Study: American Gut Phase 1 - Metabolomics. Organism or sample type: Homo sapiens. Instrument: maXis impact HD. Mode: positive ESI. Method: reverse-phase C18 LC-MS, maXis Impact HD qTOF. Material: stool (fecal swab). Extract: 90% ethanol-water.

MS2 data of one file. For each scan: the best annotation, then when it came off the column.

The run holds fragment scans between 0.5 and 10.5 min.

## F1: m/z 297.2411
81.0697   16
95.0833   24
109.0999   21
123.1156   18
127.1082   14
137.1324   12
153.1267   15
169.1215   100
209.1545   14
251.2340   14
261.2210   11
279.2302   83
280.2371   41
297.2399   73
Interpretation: The ion is C18H33O3+. Eluted at 6.3 min.
Peak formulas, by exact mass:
  297.2399 precursor
  279.2302 C18H31O2+ (loss of H2O)
  261.2210 C18H29O+ (loss of 2 H2O)
  209.1545 C13H21O2+ (loss of C5H12O)
  169.1215 C10H17O2+
  153.1267 C10H17O+
  137.1324 C10H17+
  123.1156 C9H15+
  81.0697 C6H9+

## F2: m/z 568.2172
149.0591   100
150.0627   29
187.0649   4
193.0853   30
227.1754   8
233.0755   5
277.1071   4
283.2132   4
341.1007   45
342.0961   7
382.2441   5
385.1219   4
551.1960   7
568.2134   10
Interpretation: Likely formula C30H30O10 ([M+NH4]+, ion C30H34NO10+). Class: Benzene and substituted derivatives. Eluted at 6.0 min.
Peak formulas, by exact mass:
  568.2134 precursor
  342.0961 C18H16NO6+
  341.1007 C19H17O6+
  277.1071 C15H17O5+
  193.0853 C11H13O3+
  149.0591 C9H9O2+
Structure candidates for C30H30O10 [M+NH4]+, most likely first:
  0.15 O=C(OCCOCCOC(=O)c1ccccc1C(=O)OCCOCCOC(=O)c1ccccc1)c1ccccc1 (in silico)
  0.06 O=C(OCCOCCOC(=O)c1ccc(C(=O)OCCOCCOC(=O)c2ccccc2)cc1)c1ccccc1 (in silico)
  0.79 not listed

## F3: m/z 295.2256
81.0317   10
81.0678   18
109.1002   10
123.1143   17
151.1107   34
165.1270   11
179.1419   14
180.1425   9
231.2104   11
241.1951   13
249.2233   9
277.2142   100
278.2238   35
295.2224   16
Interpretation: The ion is C18H31O3+. Eluted at 6.1 min.
Peak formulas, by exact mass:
  278.2238 C18H30O2+•
  277.2142 C18H29O2+ (loss of H2O)
  241.1951 C18H25+ (loss of 3 H2O)
  231.2104 C17H27+ (loss of CH2O2 + H2O)
  179.1419 C12H19O+
  165.1270 C11H17O+
  151.1107 C10H15O+
  109.1002 C8H13+

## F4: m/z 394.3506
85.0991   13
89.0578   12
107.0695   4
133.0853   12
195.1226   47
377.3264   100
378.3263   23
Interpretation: Likely formula C21H44O5 ([M+NH4]+, ion C21H48NO5+). Class: Organooxygen compounds. Eluted at 6.6 min.
Peak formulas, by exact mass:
  377.3264 C21H45O5+ (loss of NH3)
  195.1226 C8H19O5+
  107.0695 C4H11O3+
Structure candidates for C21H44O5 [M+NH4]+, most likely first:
  0.25 2-[2-[2-(2-tridecoxyethoxy)ethoxy]ethoxy]ethanol, CCCCCCCCCCCCCOCCOCCOCCOCCO
  0.03 2-[2-[2-[2-(11-methyldodecoxy)ethoxy]ethoxy]ethoxy]ethanol, CC(C)CCCCCCCCCCOCCOCCOCCOCCO
  0.72 not listed

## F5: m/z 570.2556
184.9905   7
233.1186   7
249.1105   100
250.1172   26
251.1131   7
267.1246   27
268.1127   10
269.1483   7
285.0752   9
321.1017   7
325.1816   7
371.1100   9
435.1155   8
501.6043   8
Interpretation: The ion is C27H40NO12+. Eluted at 2.9 min.
Peak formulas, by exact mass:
  321.1017 C9H21O12+
  285.0752 C16H13O5+
  268.1127 C20H14N+
  267.1246 C17H17NO2+•
  249.1105 C14H17O4+

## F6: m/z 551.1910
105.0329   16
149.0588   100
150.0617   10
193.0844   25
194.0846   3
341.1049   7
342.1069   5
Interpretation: The ion is C30H31O10+. Another ion of the same compound would help confirm this. Eluted at 6.0 min.
Peak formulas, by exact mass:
  193.0844 C11H13O3+
  149.0588 C9H9O2+
  105.0329 C7H5O+
